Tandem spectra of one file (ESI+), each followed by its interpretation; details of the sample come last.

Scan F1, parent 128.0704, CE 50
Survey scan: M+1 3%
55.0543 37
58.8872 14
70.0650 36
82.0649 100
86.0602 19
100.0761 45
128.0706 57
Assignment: The ion is C6H10NO2+. (p = 1.00). tR 10.9 min.
Assigned peaks: 128.0706: precursor; 100.0761: C5H10NO+ (loss of CO); 86.0602: C4H8NO+ (loss of C2H2O); 82.0649: C5H8N+ (loss of CH2O2); 70.0650: C4H8N+ (loss of C2H2O2); 55.0543: C4H7+ (loss of C2H3NO2)

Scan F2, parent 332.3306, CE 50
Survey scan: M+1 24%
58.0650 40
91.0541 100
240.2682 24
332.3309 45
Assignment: Benzyl-dimethyl-tetradecylammonium, CCCCCCCCCCCCCC[N+](C)(C)Cc1ccccc1 or a close isomer (C23H42N, [M]+). Likely class: Benzene and substituted derivatives. (p = 0.97). tR 10.9 min.
Assigned peaks: 332.3309: precursor; 240.2682: C16H34N+ (loss of C7H8); 91.0541: C7H7+; 58.0650: C3H8N+
Structure candidates for C23H42N [M]+, most likely first: Benzyl-dimethyl-tetradecylammonium, CCCCCCCCCCCCCC[N+](C)(C)Cc1ccccc1: 0.97; not listed: 0.03

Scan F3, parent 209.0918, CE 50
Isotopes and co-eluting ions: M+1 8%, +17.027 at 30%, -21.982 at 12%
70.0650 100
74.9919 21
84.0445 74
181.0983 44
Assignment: The ion is C10H13N2O3+. (p = 1.00). tR 10.9 min.
Assigned peaks: 84.0445: C4H6NO+; 70.0650: C4H8N+
Structure candidates, most likely first: 1,7-diazatricyclo[7.3.0.03,7]dodecane-2,6,8-trione, O=C1C2CCC(=O)N2C(=O)C2CCCN12 as [M+H]+: 0.21; Cyclo(Pro-Glu), O=C(O)CCC1NC(=O)C2CCCN2C1=O as [M+H-H2O]+: 0.10; PyroGlu-Pro, O=C1CCC(C(=O)N2CCCC2C(=O)O)N1 as [M+H-H2O]+: 0.06; not listed: 0.63

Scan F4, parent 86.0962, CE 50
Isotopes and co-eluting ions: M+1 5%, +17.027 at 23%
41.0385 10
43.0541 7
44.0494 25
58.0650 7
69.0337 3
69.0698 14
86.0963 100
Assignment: The ion is C5H12N+. May be an in-source fragment. (p = 1.00). tR 11.0 min.
Assigned peaks: 86.0963: precursor; 69.0698: C5H9+ (loss of NH3); 58.0650: C3H8N+ (loss of C2H4); 44.0494: C2H6N+ (loss of C3H6); 43.0541: C3H7+ (loss of C2H5N); 41.0385: C3H5+ (loss of C2H7N)

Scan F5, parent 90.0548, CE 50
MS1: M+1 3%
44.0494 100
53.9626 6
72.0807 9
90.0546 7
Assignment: The ion is C3H8NO2+. (p = 1.00). tR 11.0 min.
Assigned peaks: 90.0546: precursor; 44.0494: C2H6N+ (loss of CH2O2)
Structure candidates for C3H7NO2 [M+H]+, most likely first: Alanine, CC(N)C(=O)O: 0.26; Sarcosine, CNCC(=O)O: 0.03; not listed: 0.71

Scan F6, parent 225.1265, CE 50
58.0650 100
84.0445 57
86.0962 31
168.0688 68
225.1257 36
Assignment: The ion is C8H21N2O3S+. Likely class: Organic sulfonic acids and derivatives. (p = 1.00). tR 11.0 min.
Assigned peaks: 225.1257: precursor; 168.0688: C5H14NO3S+ (loss of C3H7N); 86.0962: C5H12N+; 84.0445: C4H6NO+; 58.0650: C3H8N+
Structure candidates for C8H21N2O3S [M]+, most likely first: 3-aminopropyl-dimethyl-(3-sulfopropyl)azanium, C[N+](C)(CCCN)CCCS(=O)(=O)O: 0.30; not listed: 0.70

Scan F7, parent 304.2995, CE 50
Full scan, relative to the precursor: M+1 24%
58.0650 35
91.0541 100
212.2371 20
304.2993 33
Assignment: Benzododecinium, CCCCCCCCCCCC[N+](C)(C)Cc1ccccc1 or a close isomer (C21H38N, [M]+). Likely class: Benzene and substituted derivatives. (p = 0.97). tR 11.0 min.
Assigned peaks: 304.2993: precursor; 212.2371: C14H30N+ (loss of C7H8); 91.0541: C7H7+; 58.0650: C3H8N+
Structure candidates for C21H38N [M]+, most likely first: Benzododecinium, CCCCCCCCCCCC[N+](C)(C)Cc1ccccc1: 0.97; not listed: 0.03

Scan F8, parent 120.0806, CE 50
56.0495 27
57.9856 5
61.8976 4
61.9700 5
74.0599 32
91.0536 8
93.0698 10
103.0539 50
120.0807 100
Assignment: The ion is C8H10N+. May be an in-source fragment. (p = 1.00). tR 11.0 min.
Assigned peaks: 120.0807: precursor; 103.0539: C8H7+ (loss of NH3); 93.0698: C7H9+ (loss of HCN); 91.0536: C7H7+ (loss of CH3N); 56.0495: C3H6N+ (loss of C5H4)

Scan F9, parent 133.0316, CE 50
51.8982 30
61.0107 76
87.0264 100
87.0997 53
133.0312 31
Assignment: The ion is C5H9O2S+. (p = 0.99). tR 11.0 min.
Assigned peaks: 133.0312: precursor; 87.0264: C4H7S+ (loss of CH2O2); 61.0107: C2H5S+ (loss of C3H4O2)

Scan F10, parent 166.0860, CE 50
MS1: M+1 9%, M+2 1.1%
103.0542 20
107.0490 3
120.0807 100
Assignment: Phenylalanine, NC(Cc1ccccc1)C(=O)O; C9H11NO2, [M+H]+. No standard was run. Likely class: Carboxylic acids and derivatives. (p = 0.95). tR 11.0 min.
Assigned peaks: 120.0807: C8H10N+ phenylalanine immonium; 103.0542: C8H7+ (loss of CH5NO2)
Structure candidates for C9H11NO2 [M+H]+, most likely first: Phenylalanine, NC(Cc1ccccc1)C(=O)O: 0.95; not listed: 0.05

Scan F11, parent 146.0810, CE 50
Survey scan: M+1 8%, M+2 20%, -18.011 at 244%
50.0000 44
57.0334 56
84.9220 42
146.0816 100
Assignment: The ion is C6H12NO3+. (p = 0.90). tR 11.0 min.
Assigned peaks: 146.0816: precursor; 57.0334: C3H5O+ (loss of C3H7NO2)

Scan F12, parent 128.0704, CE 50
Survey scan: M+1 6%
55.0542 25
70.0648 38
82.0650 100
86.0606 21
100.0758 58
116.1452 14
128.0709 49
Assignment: The ion is C6H10NO2+. (p = 0.99). tR 11.0 min.
Assigned peaks: 128.0709: precursor; 100.0758: C5H10NO+ (loss of CO); 86.0606: C4H8NO+ (loss of C2H2O); 82.0650: C5H8N+ (loss of CH2O2); 70.0648: C4H8N+ (loss of C2H2O2); 55.0542: C4H7+ (loss of C2H3NO2)
Structure candidates for C6H9NO2 [M+H]+, most likely first: 5,6,7,7a-tetrahydro-3H-pyrrolo[1,2-c][1,3]oxazol-1-one, O=C1OCN2CCCC12: 0.21; not listed: 0.79

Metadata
Mass spectrometer: Thermo Orbitrap Exploris 240
Run type: blank
Run details: material: Bacterial cells
Dataset: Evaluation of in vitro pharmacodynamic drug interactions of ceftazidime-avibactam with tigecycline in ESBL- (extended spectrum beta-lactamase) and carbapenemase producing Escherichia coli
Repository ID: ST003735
